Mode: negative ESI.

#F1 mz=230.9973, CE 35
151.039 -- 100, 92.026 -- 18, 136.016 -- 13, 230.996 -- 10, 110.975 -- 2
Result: C8H7O6S-; most likely C8H8O6S as [M-H]-. No structure assigned. Elutes at 699 s.
Chance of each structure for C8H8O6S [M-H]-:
0.49 methyl-4-hydroxybenzoate O-sulfate, COC(=O)c1ccc(OS(=O)(=O)O)cc1
0.04 Vanillin-4-sulfate, COc1cc(C=O)ccc1OS(=O)(=O)O
0.03 COC(=O)c1cccc(OS(=O)(=O)O)c1 (in silico)
0.44 other

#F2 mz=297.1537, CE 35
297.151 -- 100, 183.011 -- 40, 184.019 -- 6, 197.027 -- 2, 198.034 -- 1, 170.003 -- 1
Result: C16H25O3S-; most likely C16H26O3S as [M-H]-. No structure assigned. Likely class: Benzene and substituted derivatives. Elutes at 699 s.
Chance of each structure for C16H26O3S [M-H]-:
0.19 4-decan-3-ylbenzenesulfonic acid, CCCCCCCC(CC)c1ccc(S(=O)(=O)O)cc1
0.07 4-decan-2-ylbenzenesulfonic acid, CCCCCCCCC(C)c1ccc(S(=O)(=O)O)cc1
0.05 4-decylbenzenesulfonic acid, CCCCCCCCCCc1ccc(S(=O)(=O)O)cc1
0.04 4-decan-5-ylbenzenesulfonic acid, CCCCCC(CCCC)c1ccc(S(=O)(=O)O)cc1
0.04 C10-LAS, CCCCCCC(CCC)c1ccc(S(=O)(=O)O)cc1
0.61 other

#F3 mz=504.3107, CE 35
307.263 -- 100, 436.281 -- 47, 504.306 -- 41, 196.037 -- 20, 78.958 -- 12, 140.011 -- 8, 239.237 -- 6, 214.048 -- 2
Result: [M-H]- of LPE 20:2, C25H48NO7P (rule-based lipid annotation). Elutes at 699 s.

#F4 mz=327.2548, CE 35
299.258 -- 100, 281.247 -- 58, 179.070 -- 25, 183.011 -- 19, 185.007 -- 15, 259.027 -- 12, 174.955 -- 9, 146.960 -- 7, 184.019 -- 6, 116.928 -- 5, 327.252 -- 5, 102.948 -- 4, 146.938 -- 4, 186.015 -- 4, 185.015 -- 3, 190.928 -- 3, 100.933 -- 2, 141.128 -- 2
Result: Composition C19H35O4-; not identified further. Likely class: Fatty Acyls. Elutes at 700 s.

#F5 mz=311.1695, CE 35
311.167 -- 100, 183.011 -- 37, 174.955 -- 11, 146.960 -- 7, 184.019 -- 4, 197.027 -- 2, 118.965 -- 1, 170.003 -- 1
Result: Composition C17H27O3S-; not identified further. Likely class: Benzene and substituted derivatives. Elutes at 700 s.

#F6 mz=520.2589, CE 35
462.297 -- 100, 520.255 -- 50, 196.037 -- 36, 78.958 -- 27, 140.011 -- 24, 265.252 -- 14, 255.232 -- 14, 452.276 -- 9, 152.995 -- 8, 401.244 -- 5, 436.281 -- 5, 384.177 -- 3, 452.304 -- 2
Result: No annotation. Elutes at 701 s.

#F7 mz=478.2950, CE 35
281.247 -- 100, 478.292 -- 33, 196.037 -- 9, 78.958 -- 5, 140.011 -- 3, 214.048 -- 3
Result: Fragments are those of a lysophosphatidylethanolamine. Mass fits LPE 18:1, C23H46NO7P, as [M-H]-. The chain is known only by its carbons and double bonds. Elutes at 702 s.

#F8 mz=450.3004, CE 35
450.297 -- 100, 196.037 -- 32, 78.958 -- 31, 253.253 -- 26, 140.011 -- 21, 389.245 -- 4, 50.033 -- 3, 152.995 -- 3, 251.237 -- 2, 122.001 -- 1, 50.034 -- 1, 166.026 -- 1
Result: Composition C22H45NO6P-; not identified further. Likely class: Glycerophospholipids. Elutes at 703 s.

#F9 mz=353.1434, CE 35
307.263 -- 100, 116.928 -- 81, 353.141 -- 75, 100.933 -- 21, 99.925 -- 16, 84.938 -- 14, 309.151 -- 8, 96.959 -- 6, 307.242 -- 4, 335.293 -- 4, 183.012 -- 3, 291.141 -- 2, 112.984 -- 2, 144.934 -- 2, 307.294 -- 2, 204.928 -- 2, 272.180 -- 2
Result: Unassigned. Elutes at 703 s.

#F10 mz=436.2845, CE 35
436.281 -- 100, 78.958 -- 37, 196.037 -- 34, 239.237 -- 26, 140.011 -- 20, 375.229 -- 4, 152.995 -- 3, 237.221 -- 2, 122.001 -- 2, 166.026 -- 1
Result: Composition C21H43NO6P-; not identified further. Likely class: Glycerophospholipids. Elutes at 704 s.

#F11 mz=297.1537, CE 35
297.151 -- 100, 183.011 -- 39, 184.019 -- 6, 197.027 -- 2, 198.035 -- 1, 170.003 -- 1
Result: C16H25O3S-; most likely C16H26O3S as [M-H]-. No structure assigned. Likely class: Benzene and substituted derivatives. Elutes at 704 s.
Chance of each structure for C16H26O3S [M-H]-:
0.19 4-decan-3-ylbenzenesulfonic acid, CCCCCCCC(CC)c1ccc(S(=O)(=O)O)cc1
0.07 4-decan-2-ylbenzenesulfonic acid, CCCCCCCCC(C)c1ccc(S(=O)(=O)O)cc1
0.05 4-decylbenzenesulfonic acid, CCCCCCCCCCc1ccc(S(=O)(=O)O)cc1
0.04 4-decan-5-ylbenzenesulfonic acid, CCCCCC(CCCC)c1ccc(S(=O)(=O)O)cc1
0.04 C10-LAS, CCCCCCC(CCC)c1ccc(S(=O)(=O)O)cc1
0.61 other

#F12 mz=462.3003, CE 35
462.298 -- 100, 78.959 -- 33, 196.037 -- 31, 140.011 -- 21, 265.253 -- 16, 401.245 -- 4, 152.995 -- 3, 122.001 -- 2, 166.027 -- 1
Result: Composition C23H45NO6P-; not identified further. Elutes at 705 s.

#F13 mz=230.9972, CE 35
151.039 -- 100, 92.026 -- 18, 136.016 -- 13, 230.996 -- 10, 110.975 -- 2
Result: C8H7O6S-; most likely C8H8O6S as [M-H]-. No structure assigned. Elutes at 705 s.
Chance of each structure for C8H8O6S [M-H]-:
0.49 methyl-4-hydroxybenzoate O-sulfate, COC(=O)c1ccc(OS(=O)(=O)O)cc1
0.04 Vanillin-4-sulfate, COc1cc(C=O)ccc1OS(=O)(=O)O
0.03 COC(=O)c1cccc(OS(=O)(=O)O)c1 (in silico)
0.44 other

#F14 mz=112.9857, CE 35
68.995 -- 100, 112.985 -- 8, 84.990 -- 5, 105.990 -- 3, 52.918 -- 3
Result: C2F3O2-; most likely C2HF3O2 as [M-H]-. No structure assigned. Likely class: Carboxylic acids and derivatives. Elutes at 706 s.
Chance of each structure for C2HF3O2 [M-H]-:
0.49 Trifluoroacetic acid, O=C(O)C(F)(F)F
0.14 2,2-difluoro-2-hydroxyacetyl fluoride, O=C(F)C(O)(F)F
0.05 difluoromethyl carbonofluoridate, O=C(F)OC(F)F
0.32 other

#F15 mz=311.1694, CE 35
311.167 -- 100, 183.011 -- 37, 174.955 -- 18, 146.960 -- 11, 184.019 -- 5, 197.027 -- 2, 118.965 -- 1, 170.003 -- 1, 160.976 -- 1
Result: Composition C17H27O3S-; not identified further. Likely class: Benzene and substituted derivatives. Elutes at 706 s.

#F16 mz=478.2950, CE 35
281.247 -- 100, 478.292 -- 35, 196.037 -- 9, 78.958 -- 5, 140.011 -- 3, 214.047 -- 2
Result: [M-H]- of LPE 18:1, C23H46NO7P (rule-based lipid annotation). The chain is known only by its carbons and double bonds. Elutes at 707 s.

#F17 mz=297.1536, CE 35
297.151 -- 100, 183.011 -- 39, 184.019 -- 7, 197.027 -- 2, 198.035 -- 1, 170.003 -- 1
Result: C16H25O3S-; most likely C16H26O3S as [M-H]-. No structure assigned. Likely class: Benzene and substituted derivatives. Elutes at 709 s.
Chance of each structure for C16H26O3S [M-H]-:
0.19 4-decan-3-ylbenzenesulfonic acid, CCCCCCCC(CC)c1ccc(S(=O)(=O)O)cc1
0.07 4-decan-2-ylbenzenesulfonic acid, CCCCCCCCC(C)c1ccc(S(=O)(=O)O)cc1
0.05 4-decylbenzenesulfonic acid, CCCCCCCCCCc1ccc(S(=O)(=O)O)cc1
0.04 4-decan-5-ylbenzenesulfonic acid, CCCCCC(CCCC)c1ccc(S(=O)(=O)O)cc1
0.04 C10-LAS, CCCCCCC(CCC)c1ccc(S(=O)(=O)O)cc1
0.61 other

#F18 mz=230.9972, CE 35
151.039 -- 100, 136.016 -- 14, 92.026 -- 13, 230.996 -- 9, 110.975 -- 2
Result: C8H7O6S-; most likely C8H8O6S as [M-H]-. No structure assigned. Elutes at 710 s.
Chance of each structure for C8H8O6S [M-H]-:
0.49 methyl-4-hydroxybenzoate O-sulfate, COC(=O)c1ccc(OS(=O)(=O)O)cc1
0.04 Vanillin-4-sulfate, COc1cc(C=O)ccc1OS(=O)(=O)O
0.03 COC(=O)c1cccc(OS(=O)(=O)O)c1 (in silico)
0.44 other

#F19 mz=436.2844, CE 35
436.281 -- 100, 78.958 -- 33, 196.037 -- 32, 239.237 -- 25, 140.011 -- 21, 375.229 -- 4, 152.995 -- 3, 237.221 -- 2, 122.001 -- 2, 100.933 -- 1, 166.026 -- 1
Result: Composition C21H43NO6P-; not identified further. Likely class: Glycerophospholipids. Elutes at 711 s.

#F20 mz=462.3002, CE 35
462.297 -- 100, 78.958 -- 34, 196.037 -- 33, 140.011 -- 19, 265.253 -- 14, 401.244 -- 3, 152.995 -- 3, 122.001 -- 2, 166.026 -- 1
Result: Composition C23H45NO6P-; not identified further. Elutes at 712 s.

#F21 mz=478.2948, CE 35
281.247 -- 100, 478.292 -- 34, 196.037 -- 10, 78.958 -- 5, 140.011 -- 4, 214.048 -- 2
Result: Level 3: LPE 18:1 | C23H46NO7P | [M-H]-. Double-bond position and branching are not determined. Elutes at 713 s.

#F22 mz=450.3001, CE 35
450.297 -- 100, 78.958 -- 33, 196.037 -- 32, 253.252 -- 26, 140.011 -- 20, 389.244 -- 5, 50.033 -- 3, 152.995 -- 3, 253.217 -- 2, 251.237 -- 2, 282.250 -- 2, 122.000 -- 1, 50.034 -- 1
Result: Composition C22H45NO6P-; not identified further. Likely class: Glycerophospholipids. Elutes at 714 s.

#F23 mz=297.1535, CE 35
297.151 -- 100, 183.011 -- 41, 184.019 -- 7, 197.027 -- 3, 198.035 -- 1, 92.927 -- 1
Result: C16H25O3S-; most likely C16H26O3S as [M-H]-. No structure assigned. Likely class: Benzene and substituted derivatives. Elutes at 714 s.
Chance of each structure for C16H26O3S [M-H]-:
0.19 4-decan-3-ylbenzenesulfonic acid, CCCCCCCC(CC)c1ccc(S(=O)(=O)O)cc1
0.07 4-decan-2-ylbenzenesulfonic acid, CCCCCCCCC(C)c1ccc(S(=O)(=O)O)cc1
0.05 4-decylbenzenesulfonic acid, CCCCCCCCCCc1ccc(S(=O)(=O)O)cc1
0.04 4-decan-5-ylbenzenesulfonic acid, CCCCCC(CCCC)c1ccc(S(=O)(=O)O)cc1
0.04 C10-LAS, CCCCCCC(CCC)c1ccc(S(=O)(=O)O)cc1
0.61 other

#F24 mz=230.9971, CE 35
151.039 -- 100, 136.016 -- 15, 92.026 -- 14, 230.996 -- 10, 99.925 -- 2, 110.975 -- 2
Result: C8H7O6S-; most likely C8H8O6S as [M-H]-. No structure assigned. Elutes at 715 s.
Chance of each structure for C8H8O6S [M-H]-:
0.49 methyl-4-hydroxybenzoate O-sulfate, COC(=O)c1ccc(OS(=O)(=O)O)cc1
0.04 Vanillin-4-sulfate, COc1cc(C=O)ccc1OS(=O)(=O)O
0.03 COC(=O)c1cccc(OS(=O)(=O)O)c1 (in silico)
0.44 other

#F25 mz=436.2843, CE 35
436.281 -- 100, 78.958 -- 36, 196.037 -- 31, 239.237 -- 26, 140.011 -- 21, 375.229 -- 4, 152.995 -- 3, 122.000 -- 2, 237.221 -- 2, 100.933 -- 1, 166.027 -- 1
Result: Composition C21H43NO6P-; not identified further. Likely class: Glycerophospholipids. Elutes at 716 s.

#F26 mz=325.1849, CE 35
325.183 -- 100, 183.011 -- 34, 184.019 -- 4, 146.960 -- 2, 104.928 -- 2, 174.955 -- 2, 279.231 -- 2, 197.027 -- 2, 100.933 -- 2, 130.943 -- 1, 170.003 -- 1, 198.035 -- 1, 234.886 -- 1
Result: C18H29O3S-; most likely C18H30O3S as [M-H]-. No structure assigned. Elutes at 716 s.
Chance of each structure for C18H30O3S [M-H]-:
0.23 4-dodecan-2-ylbenzenesulfonic acid, CCCCCCCCCCC(C)c1ccc(S(=O)(=O)O)cc1
0.10 4-dodecan-3-ylbenzenesulfonic acid, CCCCCCCCCC(CC)c1ccc(S(=O)(=O)O)cc1
0.03 Dodecylbenzenesulfonic acid, CCCCCCCCCCCCc1ccc(S(=O)(=O)O)cc1
0.64 other

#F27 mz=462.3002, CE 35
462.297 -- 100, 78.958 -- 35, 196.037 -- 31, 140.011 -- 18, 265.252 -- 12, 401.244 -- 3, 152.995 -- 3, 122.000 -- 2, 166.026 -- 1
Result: Composition C23H45NO6P-; not identified further. Likely class: Glycerophospholipids. Elutes at 717 s.

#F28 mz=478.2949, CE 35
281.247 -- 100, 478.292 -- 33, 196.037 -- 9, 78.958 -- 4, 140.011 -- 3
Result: lysophosphatidylethanolamine; LPE 18:1; C23H46NO7P; [M-H]-. Double-bond position and branching are not determined. Elutes at 718 s.

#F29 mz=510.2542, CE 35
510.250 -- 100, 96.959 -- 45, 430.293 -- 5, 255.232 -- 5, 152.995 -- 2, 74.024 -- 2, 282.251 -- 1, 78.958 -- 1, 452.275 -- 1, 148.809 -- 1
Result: C26H40NO7S-; most likely C26H41NO7S as [M-H]-. No structure assigned. Likely class: Steroids and steroid derivatives. Elutes at 719 s.
Chance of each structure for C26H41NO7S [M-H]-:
0.49 CC(CCC(=O)NCC(=O)O)C1CCC2C3CC=C4CC(OS(=O)(=O)O)CCC4(C)C3CCC12C
0.51 other

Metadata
Species: Homo sapiens
Mass spectrometer: Thermo Fusion Tribrid Orbitrap
Material: colon biopsy
Clinical group: non-IBD control
Treatment: none (non-IBD control)
Sample: factor: Control; sample source: Biopsy; chromatography: Reversed phase; ACQUITY UPLC CSH C18 (100 x 1 mm, 1.7 um)
Title: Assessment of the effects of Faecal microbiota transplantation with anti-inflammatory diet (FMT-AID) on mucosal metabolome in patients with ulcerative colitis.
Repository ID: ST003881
